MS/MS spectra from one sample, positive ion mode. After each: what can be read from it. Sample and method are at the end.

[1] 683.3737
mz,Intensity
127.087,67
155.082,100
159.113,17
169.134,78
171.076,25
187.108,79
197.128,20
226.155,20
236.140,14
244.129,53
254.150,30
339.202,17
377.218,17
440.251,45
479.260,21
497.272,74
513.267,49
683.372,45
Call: Ion C30H51N8O10+, likely [M+H]+ of C30H50N8O10; structure open. Class: Polypeptides. Estimated probability 0.95. It comes off at 117 s.
Peaks:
127.087 C6H11N2O+
155.082 C7H11N2O2+
159.113 C7H15N2O2+
169.134 C9H17N2O+
171.076 C7H11N2O3+
187.108 C8H15N2O3+
197.128 C10H17N2O2+
226.155 C11H20N3O2+
236.140 C12H18N3O2+
244.129 C10H18N3O4+
254.150 C12H20N3O3+
497.272 C22H37N6O7+
683.372 C30H51N8O10+ (precursor)

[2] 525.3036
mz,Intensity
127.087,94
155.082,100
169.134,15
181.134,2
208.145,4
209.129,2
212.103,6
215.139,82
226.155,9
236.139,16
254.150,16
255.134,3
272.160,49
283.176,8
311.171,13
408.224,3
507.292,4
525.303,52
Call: Ion C24H41N6O7+, likely [M+H]+ of C24H40N6O7; structure open. Class: Polypeptides. Estimated probability 0.98. It comes off at 118 s.
Possible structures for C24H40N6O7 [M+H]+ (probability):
CC(C)C(NC(=O)C1CCCN1C(=O)CNC(=O)C(NC(=O)C1CCCN1C(=O)CN)C(C)C)C(=O)O (in silico): 21%
none of these: 79%
Peaks:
127.087 C6H11N2O+
155.082 C7H11N2O2+
169.134 C9H17N2O+
212.103 C9H14N3O3+
215.139 C10H19N2O3+
226.155 C11H20N3O2+
236.139 C12H18N3O2+
254.150 C12H20N3O3+
272.160 C12H22N3O4+
311.171 C14H23N4O4+
507.292 C24H39N6O6+ (loss of H2O)
525.303 C24H41N6O7+ (precursor)

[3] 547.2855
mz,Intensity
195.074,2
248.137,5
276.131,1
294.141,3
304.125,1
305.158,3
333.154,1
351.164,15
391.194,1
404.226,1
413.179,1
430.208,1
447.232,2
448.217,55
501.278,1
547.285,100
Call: Ion C24H40N6NaO7+, likely [M+Na]+ of C24H40N6O7; structure open. Estimated probability 0.99. It comes off at 118 s.
Peaks:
248.137 C11H19N3NaO2+
448.217 C19H31N5NaO6+ (loss of C5H9NO)
547.285 C24H40N6NaO7+ (precursor)

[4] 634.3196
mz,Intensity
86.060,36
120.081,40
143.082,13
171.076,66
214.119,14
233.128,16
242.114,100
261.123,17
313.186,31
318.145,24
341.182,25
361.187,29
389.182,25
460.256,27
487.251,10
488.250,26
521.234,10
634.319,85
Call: Ion C29H44N7O9+, likely [M+H]+ of C29H43N7O9; structure open. Class: Carboxylic acids and derivatives. Estimated probability 0.98. It comes off at 119 s.
Possible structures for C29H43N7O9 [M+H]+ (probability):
CC(NC(=O)CNC(=O)C(NC(=O)C(C)NC(=O)CNC(=O)C1CC(O)CN1C(=O)C(N)Cc1ccccc1)C(C)C)C(=O)O (in silico): 13%
none of these: 87%
Peaks:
86.060 C4H8NO+
120.081 C8H10N+
143.082 C6H11N2O2+
171.076 C7H11N2O3+
214.119 C9H16N3O3+
233.128 C13H17N2O2+
242.114 C10H16N3O4+
261.123 C14H17N2O3+
318.145 C16H20N3O4+
487.251 C20H35N6O8+
488.250 C24H34N5O6+
521.234 C23H33N6O8+
634.319 C29H44N7O9+ (precursor)

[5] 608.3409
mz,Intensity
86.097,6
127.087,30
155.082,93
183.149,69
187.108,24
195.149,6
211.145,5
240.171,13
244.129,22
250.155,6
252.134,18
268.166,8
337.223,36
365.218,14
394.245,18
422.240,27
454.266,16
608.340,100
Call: Ion C28H46N7O8+, likely [M+H]+ of C28H45N7O8; structure open. Class: Polypeptides. Estimated probability 1.00. It comes off at 120 s.
Peaks:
86.097 C5H12N+
127.087 C6H11N2O+
155.082 C7H11N2O2+
183.149 C10H19N2O+
187.108 C8H15N2O3+
195.149 C11H19N2O+
211.145 C11H19N2O2+
240.171 C12H22N3O2+
244.129 C10H18N3O4+
250.155 C13H20N3O2+
252.134 C12H18N3O3+
268.166 C13H22N3O3+
422.240 C20H32N5O5+
454.266 C21H36N5O6+
608.340 C28H46N7O8+ (precursor)

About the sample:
Organism: Pseudomonas sp. 1606
MS platform: Q Exactive
Study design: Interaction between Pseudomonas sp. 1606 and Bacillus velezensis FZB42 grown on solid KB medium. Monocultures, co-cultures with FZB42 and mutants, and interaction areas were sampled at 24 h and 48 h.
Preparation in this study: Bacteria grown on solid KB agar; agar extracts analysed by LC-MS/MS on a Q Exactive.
Time: 24 h
Title: Pseud Bac interaction
Accession: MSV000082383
